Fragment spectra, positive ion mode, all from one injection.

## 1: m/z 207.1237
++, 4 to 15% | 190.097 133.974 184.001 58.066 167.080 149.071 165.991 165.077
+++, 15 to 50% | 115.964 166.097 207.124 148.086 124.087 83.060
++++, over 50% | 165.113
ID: Ion formula C10H15N4O+; adduct and structure open. (p = 0.95). Retention 704 s.
Fragment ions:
  58.066 C3H8N+
  83.060 C4H7N2+
  124.087 C6H10N3+ loss of C4H5NO
  148.086 C8H10N3+ loss of C2H5NO
  149.071 C8H9N2O+ loss of C2H6N2
  165.077 C7H9N4O+ loss of C3H6
  165.113 C8H13N4+ loss of C2H2O
  166.097 C8H12N3O+ loss of C2H3N
  190.097 C10H12N3O+ loss of NH3
  207.124 C10H15N4O+ precursor

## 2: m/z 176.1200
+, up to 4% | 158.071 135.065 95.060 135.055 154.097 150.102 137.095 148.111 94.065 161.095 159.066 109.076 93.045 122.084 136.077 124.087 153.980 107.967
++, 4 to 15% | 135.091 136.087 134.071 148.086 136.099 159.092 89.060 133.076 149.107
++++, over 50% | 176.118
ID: Ion formula C10H14N3+; adduct and structure open. (p = 0.92). Retention 704 s.
Fragment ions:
  93.045 C5H5N2+ loss of C5H9N
  94.065 C6H8N+ loss of C4H6N2
  95.060 C5H7N2+ loss of C5H7N
  109.076 C6H9N2+ loss of C4H5N
  122.084 C7H10N2+•
  124.087 C6H10N3+ loss of C4H4
  133.076 C8H9N2+ loss of C2H5N
  134.071 C7H8N3+ loss of C3H6
  135.091 C8H11N2+ loss of C2H3N
  136.087 C7H10N3+ loss of C3H4
  136.099 C8H12N2+•
  137.095 C7H11N3+•
  148.086 C8H10N3+ loss of C2H4
  149.107 C9H13N2+ loss of HCN
  150.102 C8H12N3+ loss of C2H2
  159.092 C10H11N2+ loss of NH3
  176.118 C10H14N3+ precursor

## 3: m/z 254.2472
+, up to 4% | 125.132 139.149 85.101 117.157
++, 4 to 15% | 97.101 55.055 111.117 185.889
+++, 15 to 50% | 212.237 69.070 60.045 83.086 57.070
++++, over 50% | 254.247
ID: Ion formula C16H32NO+; adduct and structure open. (p = 1.00). Retention 705 s.
Fragment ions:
  55.055 C4H7+
  57.070 C4H9+
  60.045 C2H6NO+
  69.070 C5H9+
  83.086 C6H11+
  85.101 C6H13+
  97.101 C7H13+
  111.117 C8H15+
  125.132 C9H17+
  139.149 C10H19+
  212.237 C14H30N+ loss of C2H2O
  254.247 C16H32NO+ precursor

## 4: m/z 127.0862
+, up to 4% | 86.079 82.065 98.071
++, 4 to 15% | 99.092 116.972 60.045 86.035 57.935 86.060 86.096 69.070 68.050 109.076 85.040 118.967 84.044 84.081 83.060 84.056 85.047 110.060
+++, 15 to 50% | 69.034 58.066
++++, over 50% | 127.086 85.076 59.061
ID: C6H11N2O+; most likely C6H10N2O as [M+H]+. No structure assigned. (p = 0.90). Retention 705 s.
Fragment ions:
  58.066 C3H8N+ loss of C3H3NO
  59.061 C2H7N2+ loss of C4H4O
  60.045 C2H6NO+ loss of C4H5N
  68.050 C4H6N+ loss of C2H5NO
  69.034 C4H5O+ loss of C2H6N2
  69.070 C5H9+ loss of CH2N2O
  82.065 C5H8N+ loss of CH3NO
  83.060 C4H7N2+ loss of C2H4O
  84.044 C4H6NO+ loss of C2H5N
  84.081 C5H10N+ loss of HNCO
  85.040 C3H5N2O+ loss of C3H6
  85.076 C4H9N2+ loss of C2H2O
  86.060 C4H8NO+ loss of C2H3N
  99.092 C5H11N2+ loss of CO
  109.076 C6H9N2+ loss of H2O
  110.060 C6H8NO+ loss of NH3
  127.086 C6H11N2O+ precursor
Ranked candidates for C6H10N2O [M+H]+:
  2,4-dimethyl-4,5-dihydro-1H-pyrimidin-6-one, CC1=NC(C)CC(=O)N1 45%
  2-methyl-1,4,5,6-tetrahydro-1,3-diazepin-7-one, CC1=NCCCC(=O)N1 6%
  something else 49%

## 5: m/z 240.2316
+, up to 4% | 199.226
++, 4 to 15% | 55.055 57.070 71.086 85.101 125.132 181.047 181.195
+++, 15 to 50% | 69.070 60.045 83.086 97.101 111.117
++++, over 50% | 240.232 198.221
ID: Ion formula C15H30NO+; adduct and structure open. (p = 1.00). Retention 706 s.
Fragment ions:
  55.055 C4H7+
  57.070 C4H9+
  60.045 C2H6NO+
  69.070 C5H9+
  71.086 C5H11+
  83.086 C6H11+
  85.101 C6H13+
  97.101 C7H13+
  111.117 C8H15+
  125.132 C9H17+
  181.195 C13H25+ loss of C2H5NO
  198.221 C13H28N+ loss of C2H2O
  240.232 C15H30NO+ precursor

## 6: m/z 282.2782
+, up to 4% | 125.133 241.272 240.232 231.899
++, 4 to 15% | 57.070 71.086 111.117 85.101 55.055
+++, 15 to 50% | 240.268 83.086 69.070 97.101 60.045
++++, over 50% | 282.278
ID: Ion formula C18H36NO+; adduct and structure open. (p = 1.00). Retention 707 s.
Fragment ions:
  55.055 C4H7+
  57.070 C4H9+
  60.045 C2H6NO+
  69.070 C5H9+
  71.086 C5H11+
  83.086 C6H11+
  85.101 C6H13+
  97.101 C7H13+
  111.117 C8H15+
  125.133 C9H17+
  240.232 C15H30NO+ loss of C3H6
  240.268 C16H34N+ loss of C2H2O
  282.278 C18H36NO+ precursor
Ranked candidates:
  N-[(E)-hexadec-2-enyl]acetamide, CCCCCCCCCCCCCC=CCNC(C)=O as [M+H]+ 44%
  N-[(2S,3R)-3-hydroxyhexadecan-2-yl]acetamide, CCCCCCCCCCCCCC(O)C(C)NC(C)=O as [M+H-H2O]+ 8%
  something else 48%

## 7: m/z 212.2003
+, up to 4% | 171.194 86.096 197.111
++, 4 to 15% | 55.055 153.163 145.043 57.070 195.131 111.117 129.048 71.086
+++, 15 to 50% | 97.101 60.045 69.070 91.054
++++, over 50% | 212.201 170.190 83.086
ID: Ion formula C13H26NO+; adduct and structure open. (p = 1.00). Retention 707 s.
Fragment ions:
  55.055 C4H7+
  57.070 C4H9+
  60.045 C2H6NO+
  69.070 C5H9+
  71.086 C5H11+
  83.086 C6H11+
  86.096 C5H12N+
  91.054 C7H7+
  97.101 C7H13+
  111.117 C8H15+
  153.163 C11H21+ loss of C2H5NO
  170.190 C11H24N+ loss of C2H2O
  212.201 C13H26NO+ precursor

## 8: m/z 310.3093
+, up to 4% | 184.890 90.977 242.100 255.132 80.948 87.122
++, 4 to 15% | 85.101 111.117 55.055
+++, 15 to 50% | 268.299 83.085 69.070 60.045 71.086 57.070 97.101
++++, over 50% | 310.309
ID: Ion formula C20H40NO+; adduct and structure open. (p = 1.00). Retention 710 s.
Fragment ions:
  55.055 C4H7+
  57.070 C4H9+
  60.045 C2H6NO+
  69.070 C5H9+
  71.086 C5H11+
  83.085 C6H11+
  85.101 C6H13+
  97.101 C7H13+
  111.117 C8H15+
  268.299 C18H38N+ loss of C2H2O
  310.309 C20H40NO+ precursor
Ranked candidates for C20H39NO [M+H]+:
  N-[(Z)-octadec-9-enyl]acetamide, CCCCCCCCC=CCCCCCCCCNC(C)=O 30%
  something else 70%

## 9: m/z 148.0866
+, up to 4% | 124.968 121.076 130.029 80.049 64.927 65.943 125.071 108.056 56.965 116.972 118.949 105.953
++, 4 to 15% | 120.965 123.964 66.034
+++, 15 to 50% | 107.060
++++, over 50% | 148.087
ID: Ion formula C8H10N3+; adduct and structure open. (p = 0.93). Retention 710 s.
Fragment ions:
  66.034 C4H4N+ loss of C4H6N2
  80.049 C5H6N+ loss of C3H4N2
  107.060 C6H7N2+ loss of C2H3N
  108.056 C5H6N3+ loss of C3H4
  121.076 C7H9N2+ loss of HCN
  148.087 C8H10N3+ precursor

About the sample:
Sample origin: Mus musculus
Mass spectrometer: Q Exactive
Study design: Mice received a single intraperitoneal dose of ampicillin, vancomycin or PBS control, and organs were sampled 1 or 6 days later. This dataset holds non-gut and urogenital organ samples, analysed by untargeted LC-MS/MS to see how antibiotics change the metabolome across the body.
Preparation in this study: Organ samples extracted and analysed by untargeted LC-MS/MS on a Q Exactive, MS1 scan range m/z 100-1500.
This injection: sex: female
Title: ABX 3D Mouse Plates 22-28
Keywords: 3DMouse
